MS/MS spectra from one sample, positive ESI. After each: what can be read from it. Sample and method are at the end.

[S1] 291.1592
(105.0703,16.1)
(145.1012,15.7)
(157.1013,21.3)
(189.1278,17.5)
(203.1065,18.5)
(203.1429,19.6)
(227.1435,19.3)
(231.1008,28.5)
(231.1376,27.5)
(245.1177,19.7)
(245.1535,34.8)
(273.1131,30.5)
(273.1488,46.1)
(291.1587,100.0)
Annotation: Ion formula C17H23O4+; adduct and structure open. Estimated probability 1.00. Retention time: 4.3 min.
Annotated peaks: m/z 291.1587 C17H23O4+ (precursor); m/z 273.1488 C17H21O3+ loss of H2O; m/z 245.1535 C16H21O2+ loss of CH2O2; m/z 245.1177 C15H17O3+ loss of C2H6O; m/z 227.1435 C16H19O+ loss of CH2O2 + H2O; m/z 203.1429 C14H19O+ loss of C3H4O3; m/z 203.1065 C13H15O2+ loss of C4H8O2; m/z 189.1278 C13H17O+; m/z 157.1013 C12H13+; m/z 145.1012 C11H13+; m/z 105.0703 C8H9+

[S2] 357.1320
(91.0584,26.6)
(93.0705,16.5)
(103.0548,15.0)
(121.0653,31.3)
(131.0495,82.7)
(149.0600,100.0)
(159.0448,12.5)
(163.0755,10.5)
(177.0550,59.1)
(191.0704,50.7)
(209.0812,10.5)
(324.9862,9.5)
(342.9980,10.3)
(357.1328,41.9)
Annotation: Ion formula C20H21O6+; adduct and structure open. Estimated probability 0.94. Retention time: 4.6 min.
Annotated peaks: m/z 357.1328 C20H21O6+ (precursor); m/z 209.0812 C11H13O4+; m/z 191.0704 C11H11O3+; m/z 177.0550 C10H9O3+; m/z 163.0755 C10H11O2+; m/z 159.0448 C10H7O2+; m/z 149.0600 C9H9O2+; m/z 131.0495 C9H7O+; m/z 121.0653 C8H9O+; m/z 103.0548 C8H7+; m/z 93.0705 C7H9+

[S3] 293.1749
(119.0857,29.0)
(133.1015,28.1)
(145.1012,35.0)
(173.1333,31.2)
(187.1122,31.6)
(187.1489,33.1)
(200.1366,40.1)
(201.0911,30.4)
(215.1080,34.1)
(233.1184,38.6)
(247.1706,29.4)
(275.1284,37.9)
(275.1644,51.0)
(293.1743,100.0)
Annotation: Ion formula C17H25O4+; adduct and structure open. Estimated probability 1.00. Retention time: 4.6 min.
Annotated peaks: m/z 293.1743 C17H25O4+ (precursor); m/z 275.1644 C17H23O3+ loss of H2O; m/z 247.1706 C16H23O2+ loss of CH2O2; m/z 233.1184 C14H17O3+ loss of C3H8O; m/z 215.1080 C14H15O2+ loss of C3H10O2; m/z 187.1489 C14H19+; m/z 187.1122 C13H15O+; m/z 173.1333 C13H17+; m/z 145.1012 C11H13+; m/z 133.1015 C10H13+; m/z 119.0857 C9H11+

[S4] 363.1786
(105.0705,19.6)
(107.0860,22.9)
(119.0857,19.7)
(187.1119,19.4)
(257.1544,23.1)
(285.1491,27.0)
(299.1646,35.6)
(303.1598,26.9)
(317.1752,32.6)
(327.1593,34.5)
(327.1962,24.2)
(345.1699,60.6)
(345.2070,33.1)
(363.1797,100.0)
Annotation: Ion C20H27O6+, likely [M+H]+ of C20H26O6; structure open. Estimated probability 0.91. Retention time: 4.3 min.
Annotated peaks: m/z 363.1797 C20H27O6+ (precursor); m/z 345.1699 C20H25O5+ loss of H2O; m/z 327.1593 C20H23O4+ loss of 2 H2O; m/z 317.1752 C19H25O4+ loss of CH2O2; m/z 303.1598 C18H23O4+ loss of C2H4O2; m/z 299.1646 C19H23O3+ loss of CH2O2 + H2O; m/z 285.1491 C18H21O3+ loss of C2H6O3; m/z 257.1544 C17H21O2+; m/z 187.1119 C13H15O+; m/z 119.0857 C9H11+; m/z 107.0860 C8H11+; m/z 105.0705 C8H9+

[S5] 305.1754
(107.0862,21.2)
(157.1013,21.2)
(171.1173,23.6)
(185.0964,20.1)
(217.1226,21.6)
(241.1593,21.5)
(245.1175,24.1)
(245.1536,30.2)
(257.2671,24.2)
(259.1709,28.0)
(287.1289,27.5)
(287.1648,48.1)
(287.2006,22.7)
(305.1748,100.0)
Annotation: Ion formula C18H25O4+; adduct and structure open. Estimated probability 1.00. Retention time: 4.6 min.
Annotated peaks: m/z 305.1748 C18H25O4+ (precursor); m/z 287.1648 C18H23O3+ loss of H2O; m/z 259.1709 C17H23O2+ loss of CH2O2; m/z 245.1536 C16H21O2+ loss of C2H4O2; m/z 245.1175 C15H17O3+ loss of C3H8O; m/z 241.1593 C17H21O+ loss of CH2O2 + H2O; m/z 217.1226 C14H17O2+ loss of C4H8O2; m/z 185.0964 C13H13O+; m/z 171.1173 C13H15+; m/z 157.1013 C12H13+; m/z 107.0862 C8H11+

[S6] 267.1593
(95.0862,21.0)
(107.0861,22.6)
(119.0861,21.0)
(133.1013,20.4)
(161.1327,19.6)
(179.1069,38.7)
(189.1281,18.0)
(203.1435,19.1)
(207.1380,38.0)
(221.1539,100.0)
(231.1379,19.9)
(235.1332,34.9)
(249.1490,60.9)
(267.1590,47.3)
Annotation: Ion C15H23O4+, likely [M+H]+ of C15H22O4; structure open. Estimated probability 0.71. Retention time: 4.6 min.
Ranked candidates for C15H22O4 [M+H]+: CC1=COC2OC3(C)CCC4C(C)CCC1C24OO3, p=16%; Deoxyartemisinin, CC1CCC2C(C)C(=O)OC3OC4(C)CCC1C32O4, p=4%; other, p=80%
Annotated peaks: m/z 267.1590 C15H23O4+ (precursor); m/z 249.1490 C15H21O3+ loss of H2O; m/z 235.1332 C14H19O3+ loss of CH4O; m/z 231.1379 C15H19O2+ loss of 2 H2O; m/z 221.1539 C14H21O2+ loss of CH2O2; m/z 207.1380 C13H19O2+ loss of C2H4O2; m/z 203.1435 C14H19O+ loss of CH2O2 + H2O; m/z 189.1281 C13H17O+ loss of C2H6O3; m/z 179.1069 C11H15O2+ loss of C4H8O2; m/z 161.1327 C12H17+; m/z 133.1013 C10H13+; m/z 119.0861 C9H11+; m/z 107.0861 C8H11+; m/z 95.0862 C7H11+

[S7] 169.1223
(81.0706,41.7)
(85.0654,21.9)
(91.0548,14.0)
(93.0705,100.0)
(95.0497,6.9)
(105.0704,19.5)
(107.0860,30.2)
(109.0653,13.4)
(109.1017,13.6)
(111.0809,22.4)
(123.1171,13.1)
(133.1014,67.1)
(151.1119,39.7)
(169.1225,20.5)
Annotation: Ion formula C10H17O2+; adduct and structure open. Estimated probability 1.00. Retention time: 4.2 min.
Annotated peaks: m/z 169.1225 C10H17O2+ (precursor); m/z 151.1119 C10H15O+ loss of H2O; m/z 133.1014 C10H13+ loss of 2 H2O; m/z 123.1171 C9H15+ loss of CH2O2; m/z 111.0809 C7H11O+ loss of C3H6O; m/z 109.1017 C8H13+ loss of C2H4O2; m/z 109.0653 C7H9O+ loss of C3H8O; m/z 107.0860 C8H11+ loss of C2H6O2; m/z 105.0704 C8H9+ loss of C2H8O2; m/z 95.0497 C6H7O+ loss of C4H10O; m/z 93.0705 C7H9+ loss of C3H8O2; m/z 91.0548 C7H7+ loss of C3H10O2; m/z 85.0654 C5H9O+ loss of C5H8O; m/z 81.0706 C6H9+ loss of C4H8O2

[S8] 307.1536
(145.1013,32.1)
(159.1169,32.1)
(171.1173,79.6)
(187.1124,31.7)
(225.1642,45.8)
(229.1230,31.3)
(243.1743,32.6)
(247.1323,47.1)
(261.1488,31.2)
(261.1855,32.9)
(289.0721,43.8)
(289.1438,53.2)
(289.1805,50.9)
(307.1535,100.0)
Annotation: Ion formula C17H23O5+; adduct and structure open. Estimated probability 1.00. Retention time: 4.4 min.
Annotated peaks: m/z 307.1535 C17H23O5+ (precursor); m/z 289.1438 C17H21O4+ loss of H2O; m/z 261.1488 C16H21O3+ loss of CH2O2; m/z 229.1230 C15H17O2+ loss of C2H6O3; m/z 187.1124 C13H15O+; m/z 171.1173 C13H15+; m/z 159.1169 C12H15+; m/z 145.1013 C11H13+

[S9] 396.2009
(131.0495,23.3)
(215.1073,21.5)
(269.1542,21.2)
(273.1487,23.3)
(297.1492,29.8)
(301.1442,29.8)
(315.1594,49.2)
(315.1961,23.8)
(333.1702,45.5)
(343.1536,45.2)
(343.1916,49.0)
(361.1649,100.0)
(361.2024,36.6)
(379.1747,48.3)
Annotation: Ion C20H30NO7+, likely [M+NH4]+ of C20H26O7; structure open. Estimated probability 0.94. Retention time: 4.2 min.
Annotated peaks: m/z 361.1649 C20H25O6+ loss of H2O + NH3; m/z 333.1702 C19H25O5+ loss of CH5NO2; m/z 315.1594 C19H23O4+ loss of CH7NO3; m/z 301.1442 C18H21O4+ loss of C2H9NO3; m/z 297.1492 C19H21O3+ loss of CH9NO4; m/z 273.1487 C17H21O3+; m/z 269.1542 C18H21O2+; m/z 215.1073 C14H15O2+; m/z 131.0495 C9H7O+

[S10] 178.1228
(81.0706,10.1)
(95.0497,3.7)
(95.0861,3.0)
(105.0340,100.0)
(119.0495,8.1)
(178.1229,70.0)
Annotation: Ion formula C11H16NO+; adduct and structure open. Estimated probability 1.00. Retention time: 4.3 min.
Annotated peaks: m/z 178.1229 C11H16NO+ (precursor); m/z 119.0495 C8H7O+ loss of C3H9N; m/z 105.0340 C7H5O+ loss of C4H11N; m/z 81.0706 C6H9+ loss of C5H7NO

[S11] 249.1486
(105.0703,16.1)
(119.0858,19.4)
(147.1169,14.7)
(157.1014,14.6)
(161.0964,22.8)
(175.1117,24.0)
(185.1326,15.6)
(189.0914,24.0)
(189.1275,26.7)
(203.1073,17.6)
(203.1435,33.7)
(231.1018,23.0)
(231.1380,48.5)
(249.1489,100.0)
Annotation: Ion formula C15H21O3+; adduct and structure open. Estimated probability 1.00. Retention time: 4.3 min.
Annotated peaks: m/z 249.1489 C15H21O3+ (precursor); m/z 231.1380 C15H19O2+ loss of H2O; m/z 203.1435 C14H19O+ loss of CH2O2; m/z 203.1073 C13H15O2+ loss of C2H6O; m/z 189.1275 C13H17O+ loss of C2H4O2; m/z 189.0914 C12H13O2+ loss of C3H8O; m/z 185.1326 C14H17+ loss of CH2O2 + H2O; m/z 175.1117 C12H15O+ loss of C3H6O2; m/z 161.0964 C11H13O+ loss of C4H8O2; m/z 157.1014 C12H13+ loss of C3H8O3; m/z 147.1169 C11H15+; m/z 119.0858 C9H11+; m/z 105.0703 C8H9+

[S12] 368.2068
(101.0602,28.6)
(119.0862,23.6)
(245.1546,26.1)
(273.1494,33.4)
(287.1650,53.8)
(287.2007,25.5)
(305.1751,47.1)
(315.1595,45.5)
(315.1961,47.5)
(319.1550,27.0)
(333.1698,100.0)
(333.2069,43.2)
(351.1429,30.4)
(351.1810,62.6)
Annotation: Ion C19H30NO6+, likely [M+NH4]+ of C19H26O6; structure open. Estimated probability 0.97. Retention time: 4.4 min.
Annotated peaks: m/z 351.1810 C19H27O6+ loss of NH3; m/z 333.1698 C19H25O5+ loss of H2O + NH3; m/z 319.1550 C18H23O5+ loss of CH7NO; m/z 315.1595 C19H23O4+ loss of 2 H2O + NH3; m/z 305.1751 C18H25O4+ loss of CH5NO2; m/z 287.1650 C18H23O3+ loss of CH7NO3; m/z 273.1494 C17H21O3+ loss of C2H9NO3; m/z 245.1546 C16H21O2+; m/z 119.0862 C9H11+; m/z 101.0602 C5H9O2+

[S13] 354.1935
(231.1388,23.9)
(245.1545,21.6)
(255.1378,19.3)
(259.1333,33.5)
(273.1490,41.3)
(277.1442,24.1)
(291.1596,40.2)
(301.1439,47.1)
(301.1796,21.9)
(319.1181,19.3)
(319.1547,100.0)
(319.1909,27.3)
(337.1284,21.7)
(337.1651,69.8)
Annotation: Ion C18H28NO6+, likely [M+NH4]+ of C18H24O6; structure open. Estimated probability 0.96. Retention time: 4.2 min.
Annotated peaks: m/z 337.1651 C18H25O6+ loss of NH3; m/z 319.1547 C18H23O5+ loss of H2O + NH3; m/z 301.1439 C18H21O4+ loss of 2 H2O + NH3; m/z 291.1596 C17H23O4+ loss of CH5NO2; m/z 277.1442 C16H21O4+ loss of C2H7NO2; m/z 273.1490 C17H21O3+ loss of CH7NO3; m/z 259.1333 C16H19O3+ loss of C2H9NO3; m/z 255.1378 C17H19O2+ loss of CH9NO4; m/z 245.1545 C16H21O2+; m/z 231.1388 C15H19O2+

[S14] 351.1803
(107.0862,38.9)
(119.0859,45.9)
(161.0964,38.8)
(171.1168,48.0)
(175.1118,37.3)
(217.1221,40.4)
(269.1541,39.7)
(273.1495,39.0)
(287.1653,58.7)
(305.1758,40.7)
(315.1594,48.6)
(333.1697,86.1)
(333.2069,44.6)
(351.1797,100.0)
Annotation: Ion C19H27O6+, likely [M+H]+ of C19H26O6; structure open. Estimated probability 0.87. Retention time: 4.3 min.
Annotated peaks: m/z 351.1797 C19H27O6+ (precursor); m/z 333.1697 C19H25O5+ loss of H2O; m/z 315.1594 C19H23O4+ loss of 2 H2O; m/z 305.1758 C18H25O4+ loss of CH2O2; m/z 287.1653 C18H23O3+ loss of CH2O2 + H2O; m/z 273.1495 C17H21O3+ loss of C2H6O3; m/z 269.1541 C18H21O2+ loss of CH6O4; m/z 175.1118 C12H15O+; m/z 171.1168 C13H15+; m/z 161.0964 C11H13O+; m/z 119.0859 C9H11+; m/z 107.0862 C8H11+

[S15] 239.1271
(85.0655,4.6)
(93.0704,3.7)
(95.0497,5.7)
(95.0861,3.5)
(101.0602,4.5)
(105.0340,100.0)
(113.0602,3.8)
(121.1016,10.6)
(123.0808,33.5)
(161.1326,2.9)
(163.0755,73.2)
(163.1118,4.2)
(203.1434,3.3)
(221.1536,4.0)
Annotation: Ion C13H19O4+, likely [M+H]+ of C13H18O4; structure open. Class: Benzene and substituted derivatives. Estimated probability 0.95. Retention time: 4.4 min.
Annotated peaks: m/z 163.1118 C11H15O+ loss of C2H4O3; m/z 163.0755 C10H11O2+ loss of C3H8O2; m/z 123.0808 C8H11O+; m/z 121.1016 C9H13+; m/z 105.0340 C7H5O+; m/z 101.0602 C5H9O2+; m/z 95.0497 C6H7O+; m/z 85.0655 C5H9O+

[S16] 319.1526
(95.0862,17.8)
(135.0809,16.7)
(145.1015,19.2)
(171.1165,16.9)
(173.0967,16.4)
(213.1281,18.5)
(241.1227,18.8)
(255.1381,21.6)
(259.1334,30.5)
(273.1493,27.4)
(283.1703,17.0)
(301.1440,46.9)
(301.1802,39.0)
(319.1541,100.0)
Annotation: Ion formula C18H23O5+; adduct and structure open. Estimated probability 1.00. Retention time: 4.3 min.
Annotated peaks: m/z 319.1541 C18H23O5+ (precursor); m/z 301.1440 C18H21O4+ loss of H2O; m/z 273.1493 C17H21O3+ loss of CH2O2; m/z 259.1334 C16H19O3+ loss of C2H4O2; m/z 255.1381 C17H19O2+ loss of CH2O2 + H2O; m/z 241.1227 C16H17O2+ loss of C2H6O3; m/z 213.1281 C15H17O+; m/z 173.0967 C12H13O+; m/z 171.1165 C13H15+; m/z 145.1015 C11H13+; m/z 135.0809 C9H11O+; m/z 95.0862 C7H11+

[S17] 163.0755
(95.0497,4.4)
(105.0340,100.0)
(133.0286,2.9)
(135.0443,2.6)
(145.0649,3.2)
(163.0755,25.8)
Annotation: Ion formula C10H11O2+; adduct and structure open. Estimated probability 1.00. Retention time: 4.4 min.
Annotated peaks: m/z 163.0755 C10H11O2+ (precursor); m/z 105.0340 C7H5O+ loss of C3H6O; m/z 95.0497 C6H7O+ loss of C4H4O

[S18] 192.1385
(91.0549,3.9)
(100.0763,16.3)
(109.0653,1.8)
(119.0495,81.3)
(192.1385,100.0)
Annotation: DEET, CCN(CC)C(=O)c1cccc(C)c1; C12H17NO, [M+H]+. No standard was run. Class: Benzene and substituted derivatives. Estimated probability 0.94. Retention time: 4.5 min.
Ranked candidates for C12H17NO [M+H]+: DEET, CCN(CC)C(=O)c1cccc(C)c1, p=94%; other, p=6%
Annotated peaks: m/z 192.1385 C12H18NO+ (precursor); m/z 119.0495 C8H7O+ from *C(=O)c1cccc(C)c1; m/z 100.0763 C5H10NO+ from *C(=O)N(CC)CC; m/z 91.0549 C7H7+ from *c1cccc(C)c1

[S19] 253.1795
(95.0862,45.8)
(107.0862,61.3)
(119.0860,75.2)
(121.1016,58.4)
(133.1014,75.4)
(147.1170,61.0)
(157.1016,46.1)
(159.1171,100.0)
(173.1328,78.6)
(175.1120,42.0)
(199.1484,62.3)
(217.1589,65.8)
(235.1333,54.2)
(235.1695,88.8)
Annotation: Ion formula C15H25O3+; adduct and structure open. Estimated probability 1.00. Retention time: 4.5 min.
Annotated peaks: m/z 235.1695 C15H23O2+ loss of H2O; m/z 217.1589 C15H21O+ loss of 2 H2O; m/z 199.1484 C15H19+ loss of 3 H2O; m/z 175.1120 C12H15O+ loss of C3H10O2; m/z 173.1328 C13H17+ loss of C2H8O3; m/z 159.1171 C12H15+ loss of C3H10O3; m/z 157.1016 C12H13+ loss of C3H12O3; m/z 147.1170 C11H15+; m/z 133.1014 C10H13+; m/z 121.1016 C9H13+; m/z 119.0860 C9H11+; m/z 107.0862 C8H11+; m/z 95.0862 C7H11+

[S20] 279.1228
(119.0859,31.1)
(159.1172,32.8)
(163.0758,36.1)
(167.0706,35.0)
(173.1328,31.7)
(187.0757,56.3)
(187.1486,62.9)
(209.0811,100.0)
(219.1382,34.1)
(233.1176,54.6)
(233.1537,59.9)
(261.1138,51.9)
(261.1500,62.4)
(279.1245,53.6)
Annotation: Ion formula C15H19O5+; adduct and structure open. Estimated probability 1.00. Retention time: 4.5 min.
Annotated peaks: m/z 279.1245 C15H19O5+ (precursor); m/z 261.1138 C15H17O4+ loss of H2O; m/z 233.1176 C14H17O3+ loss of CH2O2; m/z 209.0811 C11H13O4+ loss of C4H6O; m/z 187.0757 C12H11O2+ loss of C3H8O3; m/z 173.1328 C13H17+; m/z 167.0706 C9H11O3+; m/z 163.0758 C10H11O2+; m/z 159.1172 C12H15+; m/z 119.0859 C9H11+

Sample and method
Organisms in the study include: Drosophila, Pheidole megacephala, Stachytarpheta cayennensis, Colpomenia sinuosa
Acquired on: Q Exactive
Preparation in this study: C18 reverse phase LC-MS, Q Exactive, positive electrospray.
Run details: material: seawater dissolved organic matter; method: C18 reverse phase, positive mode, Q Exactive; latitude and longitude as deposited: 21.62 N, 158.01 W; extract: methanol (100%)
Study: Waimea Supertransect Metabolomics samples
